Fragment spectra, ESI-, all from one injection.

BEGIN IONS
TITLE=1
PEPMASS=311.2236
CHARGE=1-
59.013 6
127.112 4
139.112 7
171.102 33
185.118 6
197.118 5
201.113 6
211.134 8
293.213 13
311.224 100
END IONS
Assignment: Ion formula C18H31O4-; adduct and structure open. Likely class: Fatty Acyls. CE 27.5.
Peaks: 127.112: C8H15O- | 139.112: C9H15O- | 171.102: C9H15O3- | 185.118: C10H17O3- | 197.118: C11H17O3- | 201.113: C10H17O4- | 211.134: C12H19O3- | 293.213: C18H29O3- (H2O lost) | 311.224: C18H31O4- precursor

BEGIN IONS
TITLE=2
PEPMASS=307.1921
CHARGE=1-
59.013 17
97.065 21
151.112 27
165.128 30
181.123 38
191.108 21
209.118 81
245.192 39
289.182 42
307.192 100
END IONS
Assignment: Ion formula C18H27O4-; adduct and structure open. CE 27.5.
Peaks: 151.112: C10H15O- | 165.128: C11H17O- | 181.123: C11H17O2- | 191.108: C12H15O2- | 209.118: C12H17O3- (C6H10O lost) | 245.192: C17H25O- (CH2O3 lost) | 289.182: C18H25O3- (H2O lost) | 307.192: C18H27O4- precursor

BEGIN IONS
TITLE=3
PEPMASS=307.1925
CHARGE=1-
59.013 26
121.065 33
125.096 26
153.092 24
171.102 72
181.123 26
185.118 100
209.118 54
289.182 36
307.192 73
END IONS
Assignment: Ion formula C18H27O4-; adduct and structure open. CE 27.5.
Peaks: 153.092: C9H13O2- | 171.102: C9H15O3- | 181.123: C11H17O2- | 185.118: C10H17O3- | 209.118: C12H17O3- (C6H10O lost) | 289.182: C18H25O3- (H2O lost) | 307.192: C18H27O4- precursor

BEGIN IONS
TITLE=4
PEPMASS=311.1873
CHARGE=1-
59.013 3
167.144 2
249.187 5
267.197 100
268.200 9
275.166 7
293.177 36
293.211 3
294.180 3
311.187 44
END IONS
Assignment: C17H27O5-; most likely C17H28O5 as [M-H]-. No structure assigned. CE 27.5.
Candidates for C17H28O5 [M-H]-, with the chance of each: 11-(2-hydroxy-3,4-dimethyl-5-oxofuran-2-yl)undecanoic acid, CC1=C(C)C(O)(CCCCCCCCCCC(=O)O)OC1=O (0.35) | none of these (0.65)
Peaks: 249.187: C16H25O2- (CH2O3 lost) | 267.197: C16H27O3- (CO2 lost) | 275.166: C17H23O3- (2 H2O lost) | 293.177: C17H25O4- (H2O lost) | 311.187: C17H27O5- precursor

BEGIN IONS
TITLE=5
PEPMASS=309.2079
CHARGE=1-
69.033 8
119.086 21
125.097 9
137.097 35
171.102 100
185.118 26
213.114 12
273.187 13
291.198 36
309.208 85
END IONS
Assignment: Ion formula C18H29O4-; adduct and structure open. Likely class: Fatty Acyls. CE 27.5.
Peaks: 125.097: C8H13O- | 137.097: C9H13O- | 171.102: C9H15O3- | 185.118: C10H17O3- | 213.114: C11H17O4- (C7H12 lost) | 273.187: C18H25O2- (2 H2O lost) | 291.198: C18H27O3- (H2O lost) | 309.208: C18H29O4- precursor

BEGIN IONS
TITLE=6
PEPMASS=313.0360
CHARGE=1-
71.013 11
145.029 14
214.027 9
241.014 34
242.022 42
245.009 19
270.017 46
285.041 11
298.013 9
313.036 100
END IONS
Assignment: C16H9O7-; most likely C16H10O7 as [M-H]-. No structure assigned. CE 27.5.
Peaks: 145.029: C9H5O2- | 285.041: C15H9O6- (CO lost) | 313.036: C16H9O7- precursor

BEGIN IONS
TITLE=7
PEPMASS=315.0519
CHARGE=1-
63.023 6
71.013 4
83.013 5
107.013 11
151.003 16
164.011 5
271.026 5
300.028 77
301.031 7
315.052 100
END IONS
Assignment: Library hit: Isorhamnetin; C16H12O7; [M-H]-; COc1cc(-c2oc3cc(O)cc(O)c3c(=O)c2O)ccc1O. Alternative with the same formula: Tamarixetin (COc1ccc(-c2oc3cc(O)cc(O)c3c(=O)c2O)cc1O). Belongs to Flavonoids. CE 27.5.
Peaks: 300.028: C15H8O7-• | 315.052: C16H11O7- precursor

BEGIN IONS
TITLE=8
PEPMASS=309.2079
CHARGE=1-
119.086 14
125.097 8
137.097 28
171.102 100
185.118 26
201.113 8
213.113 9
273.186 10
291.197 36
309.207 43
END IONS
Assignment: Ion formula C18H29O4-; adduct and structure open. Likely class: Fatty Acyls. CE 27.5.
Peaks: 125.097: C8H13O- | 137.097: C9H13O- | 171.102: C9H15O3- | 185.118: C10H17O3- | 201.113: C10H17O4- | 213.113: C11H17O4- (C7H12 lost) | 273.186: C18H25O2- (2 H2O lost) | 291.197: C18H27O3- (H2O lost) | 309.207: C18H29O4- precursor

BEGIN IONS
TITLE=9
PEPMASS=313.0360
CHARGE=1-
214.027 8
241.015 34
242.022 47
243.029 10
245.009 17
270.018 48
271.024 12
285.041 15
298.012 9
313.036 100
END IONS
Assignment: C16H9O7-; most likely C16H10O7 as [M-H]-. No structure assigned. CE 27.5.
Peaks: 285.041: C15H9O6- (CO lost) | 313.036: C16H9O7- precursor

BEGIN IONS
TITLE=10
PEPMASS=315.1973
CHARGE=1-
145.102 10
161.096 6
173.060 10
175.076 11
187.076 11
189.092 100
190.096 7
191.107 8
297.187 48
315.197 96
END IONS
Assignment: Ion formula C20H27O3-; adduct and structure open. CE 27.5.
Peaks: 145.102: C11H13- | 173.060: C11H9O2- | 175.076: C11H11O2- | 187.076: C12H11O2- | 189.092: C12H13O2- | 191.107: C12H15O2- | 297.187: C20H25O2- (H2O lost) | 315.197: C20H27O3- precursor

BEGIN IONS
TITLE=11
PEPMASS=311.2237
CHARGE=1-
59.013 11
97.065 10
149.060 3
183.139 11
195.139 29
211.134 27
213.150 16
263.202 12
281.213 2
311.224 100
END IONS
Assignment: Ion formula C18H31O4-; adduct and structure open. Likely class: Fatty Acyls. CE 27.5.
Peaks: 183.139: C11H19O2- | 195.139: C12H19O2- | 211.134: C12H19O3- | 213.150: C12H21O3- (C6H10O lost) | 263.202: C17H27O2- (CH4O2 lost) | 281.213: C17H29O3- (CH2O lost) | 311.224: C18H31O4- precursor

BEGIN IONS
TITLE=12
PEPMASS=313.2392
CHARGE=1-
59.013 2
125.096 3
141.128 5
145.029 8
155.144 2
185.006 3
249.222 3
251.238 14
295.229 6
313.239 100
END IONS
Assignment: Ion formula C18H33O4-; adduct and structure open. Likely class: Fatty Acyls. CE 27.5.
Peaks: 141.128: C9H17O- | 249.222: C17H29O- (CH2O2 + H2O lost) | 251.238: C17H31O- (CH2O3 lost) | 295.229: C18H31O3- (H2O lost) | 313.239: C18H33O4- precursor

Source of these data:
Study organism: Solidago canadensis
Acquired on: Q Exactive
Title: Reference metabolome of Solidago canadensis, several tissues, redundant spectra removed
